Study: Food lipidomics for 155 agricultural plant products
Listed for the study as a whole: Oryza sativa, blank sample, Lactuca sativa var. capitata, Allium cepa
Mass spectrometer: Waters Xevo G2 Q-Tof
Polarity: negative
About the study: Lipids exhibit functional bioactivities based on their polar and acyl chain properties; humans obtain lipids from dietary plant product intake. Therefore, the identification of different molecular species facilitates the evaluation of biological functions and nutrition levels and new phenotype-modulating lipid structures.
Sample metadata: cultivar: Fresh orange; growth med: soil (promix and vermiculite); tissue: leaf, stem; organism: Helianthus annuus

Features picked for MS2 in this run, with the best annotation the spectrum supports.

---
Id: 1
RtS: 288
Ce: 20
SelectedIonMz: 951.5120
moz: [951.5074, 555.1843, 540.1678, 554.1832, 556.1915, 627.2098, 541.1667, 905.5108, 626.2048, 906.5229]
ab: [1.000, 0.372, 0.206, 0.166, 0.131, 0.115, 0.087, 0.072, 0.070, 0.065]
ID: Unassigned.

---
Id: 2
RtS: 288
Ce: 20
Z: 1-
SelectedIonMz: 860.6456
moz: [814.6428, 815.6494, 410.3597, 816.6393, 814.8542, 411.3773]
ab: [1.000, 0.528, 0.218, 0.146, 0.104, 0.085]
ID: Composition C47H90NO12-; not identified further. Likely class: Sphingolipids. (p = 1.00).
Assigned peaks: m/z 814.6428 C46H88NO10- loss of CH2O2; m/z 410.3597 C25H48NO3-

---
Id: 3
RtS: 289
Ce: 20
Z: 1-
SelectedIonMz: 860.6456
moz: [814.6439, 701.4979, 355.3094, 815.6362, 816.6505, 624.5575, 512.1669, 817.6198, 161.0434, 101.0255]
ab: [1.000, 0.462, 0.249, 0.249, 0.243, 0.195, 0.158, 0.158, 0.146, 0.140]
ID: Composition C47H90NO12-; not identified further. (p = 0.93).
Assigned peaks: m/z 814.6439 C46H88NO10- loss of CH2O2; m/z 624.5575 C38H74NO5-; m/z 101.0255 C4H5O3-

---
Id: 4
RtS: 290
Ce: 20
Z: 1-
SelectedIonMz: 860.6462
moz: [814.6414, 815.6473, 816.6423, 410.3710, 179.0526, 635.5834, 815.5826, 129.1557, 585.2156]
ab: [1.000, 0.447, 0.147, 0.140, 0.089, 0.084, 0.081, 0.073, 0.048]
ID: Level 3: C46H89NO10 | [M+HCOO]- | HexCer 40:1;O4 or isomer. Only the total of carbons and double bonds is known.
Assigned peaks: m/z 814.6414 C46H88NO10- loss of CH2O2

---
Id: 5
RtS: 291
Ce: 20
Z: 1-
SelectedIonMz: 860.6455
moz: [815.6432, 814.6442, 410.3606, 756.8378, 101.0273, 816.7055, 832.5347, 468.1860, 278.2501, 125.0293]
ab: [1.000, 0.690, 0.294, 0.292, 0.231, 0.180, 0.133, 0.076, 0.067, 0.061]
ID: Composition C47H90NO12-; not identified further. Likely class: Sphingolipids. (p = 1.00).
Assigned peaks: m/z 814.6442 C46H88NO10- loss of CH2O2; m/z 410.3606 C25H48NO3-; m/z 278.2501 C18H32NO-

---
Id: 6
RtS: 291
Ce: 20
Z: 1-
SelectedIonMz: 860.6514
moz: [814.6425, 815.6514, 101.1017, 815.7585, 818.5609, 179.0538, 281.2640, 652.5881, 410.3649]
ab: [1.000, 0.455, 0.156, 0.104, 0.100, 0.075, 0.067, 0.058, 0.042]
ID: Tentative: HexCer 40:1;O4 (C46H89NO10, [M+HCOO]-).
Assigned peaks: m/z 814.6425 C46H88NO10- loss of CH2O2; m/z 410.3649 C25H48NO3-

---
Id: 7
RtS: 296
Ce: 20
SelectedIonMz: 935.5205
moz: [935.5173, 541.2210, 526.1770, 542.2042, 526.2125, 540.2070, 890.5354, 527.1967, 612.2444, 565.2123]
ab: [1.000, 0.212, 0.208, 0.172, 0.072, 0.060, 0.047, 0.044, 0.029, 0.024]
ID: No confident match or formula.

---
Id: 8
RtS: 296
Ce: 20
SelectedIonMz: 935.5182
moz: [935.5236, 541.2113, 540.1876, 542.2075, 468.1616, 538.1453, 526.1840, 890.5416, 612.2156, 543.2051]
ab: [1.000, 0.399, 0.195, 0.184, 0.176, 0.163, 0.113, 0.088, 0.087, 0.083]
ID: No annotation.

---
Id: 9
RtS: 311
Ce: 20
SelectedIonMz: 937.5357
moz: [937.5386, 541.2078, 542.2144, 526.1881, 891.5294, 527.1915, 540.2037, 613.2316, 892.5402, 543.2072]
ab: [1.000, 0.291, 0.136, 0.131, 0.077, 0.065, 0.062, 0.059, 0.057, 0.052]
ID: Unassigned.

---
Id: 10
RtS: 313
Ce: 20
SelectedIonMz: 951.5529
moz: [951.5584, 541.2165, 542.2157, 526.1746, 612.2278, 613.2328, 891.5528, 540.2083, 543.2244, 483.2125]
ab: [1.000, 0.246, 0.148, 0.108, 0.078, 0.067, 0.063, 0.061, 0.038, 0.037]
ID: Unassigned.

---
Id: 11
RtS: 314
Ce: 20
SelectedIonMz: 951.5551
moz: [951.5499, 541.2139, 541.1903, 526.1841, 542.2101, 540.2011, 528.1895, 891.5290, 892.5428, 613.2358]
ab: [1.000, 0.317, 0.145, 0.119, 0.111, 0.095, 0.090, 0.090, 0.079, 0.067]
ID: Unknown.

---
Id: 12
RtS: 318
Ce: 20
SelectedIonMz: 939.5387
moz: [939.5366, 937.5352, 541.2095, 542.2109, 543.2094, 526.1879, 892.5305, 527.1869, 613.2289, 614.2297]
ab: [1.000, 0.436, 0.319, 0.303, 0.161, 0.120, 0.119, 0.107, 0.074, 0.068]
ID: Unknown.

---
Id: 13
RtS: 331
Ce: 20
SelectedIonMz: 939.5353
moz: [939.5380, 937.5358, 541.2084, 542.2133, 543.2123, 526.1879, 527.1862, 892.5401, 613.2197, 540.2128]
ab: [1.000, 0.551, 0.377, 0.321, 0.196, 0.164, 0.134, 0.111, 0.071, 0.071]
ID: Not annotated.

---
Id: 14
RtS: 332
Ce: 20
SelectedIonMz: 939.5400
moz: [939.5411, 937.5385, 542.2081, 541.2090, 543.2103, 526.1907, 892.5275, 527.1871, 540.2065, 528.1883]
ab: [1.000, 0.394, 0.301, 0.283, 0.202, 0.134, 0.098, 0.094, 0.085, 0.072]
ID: No confident match or formula.

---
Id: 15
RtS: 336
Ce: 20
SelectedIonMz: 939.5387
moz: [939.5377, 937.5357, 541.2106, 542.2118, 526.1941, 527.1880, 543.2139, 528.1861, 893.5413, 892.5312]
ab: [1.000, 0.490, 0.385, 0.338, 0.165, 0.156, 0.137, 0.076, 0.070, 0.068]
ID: No annotation.

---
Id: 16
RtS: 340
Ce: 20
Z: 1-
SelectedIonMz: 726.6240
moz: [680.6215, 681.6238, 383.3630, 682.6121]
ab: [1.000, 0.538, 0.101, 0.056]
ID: Composition C43H84NO7-; not identified further. Likely class: Sphingolipids. (p = 1.00).
Assigned peaks: m/z 680.6215 C42H82NO5- loss of CH2O2

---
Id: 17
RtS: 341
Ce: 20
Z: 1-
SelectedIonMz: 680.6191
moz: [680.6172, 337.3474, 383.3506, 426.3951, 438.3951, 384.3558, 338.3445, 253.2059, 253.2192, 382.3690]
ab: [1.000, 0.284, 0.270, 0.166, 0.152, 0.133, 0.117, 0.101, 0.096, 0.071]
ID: Likely formula C42H83NO5 ([M-H]-, ion C42H82NO5-). (p = 0.96).
Assigned peaks: m/z 680.6172 precursor; m/z 438.3951 C27H52NO3-; m/z 426.3951 C26H52NO3-; m/z 383.3506 C24H47O3-; m/z 382.3690 C24H48NO2-; m/z 338.3445 C22H44NO-; m/z 337.3474 C23H45O-

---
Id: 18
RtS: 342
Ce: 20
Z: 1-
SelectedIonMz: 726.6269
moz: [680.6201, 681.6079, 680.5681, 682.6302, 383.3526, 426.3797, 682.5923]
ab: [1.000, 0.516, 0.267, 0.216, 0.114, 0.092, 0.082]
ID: Composition C43H84NO7-; not identified further. (p = 1.00).
Assigned peaks: m/z 682.6302 C42H84NO5- loss of CO2; m/z 682.5923 C41H80NO6- loss of C2H4O; m/z 681.6079 C42H81O6- loss of CH3NO; m/z 680.6201 C42H82NO5- loss of CH2O2; m/z 383.3526 C24H47O3-

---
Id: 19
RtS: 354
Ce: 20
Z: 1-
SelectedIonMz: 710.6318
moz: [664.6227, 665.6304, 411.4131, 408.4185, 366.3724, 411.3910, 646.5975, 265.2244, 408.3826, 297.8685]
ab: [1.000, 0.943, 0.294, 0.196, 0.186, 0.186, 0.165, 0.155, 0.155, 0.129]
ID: Composition C43H84NO6-; not identified further. (p = 0.98).
Assigned peaks: m/z 664.6227 C42H82NO4- loss of CH2O2; m/z 646.5975 C38H80NO6- loss of C5H4; m/z 408.4185 C27H54NO-; m/z 408.3826 C26H50NO2-; m/z 366.3724 C24H48NO-

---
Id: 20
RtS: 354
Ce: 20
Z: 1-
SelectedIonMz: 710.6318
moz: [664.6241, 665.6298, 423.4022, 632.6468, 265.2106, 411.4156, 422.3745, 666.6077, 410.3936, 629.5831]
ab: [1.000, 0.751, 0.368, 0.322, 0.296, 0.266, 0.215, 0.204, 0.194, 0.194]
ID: Composition C43H84NO6-; not identified further. (p = 0.99).
Assigned peaks: m/z 666.6077 C41H80NO5- loss of C2H4O; m/z 664.6241 C42H82NO4- loss of CH2O2; m/z 629.5831 C42H77O3- loss of CH7NO3
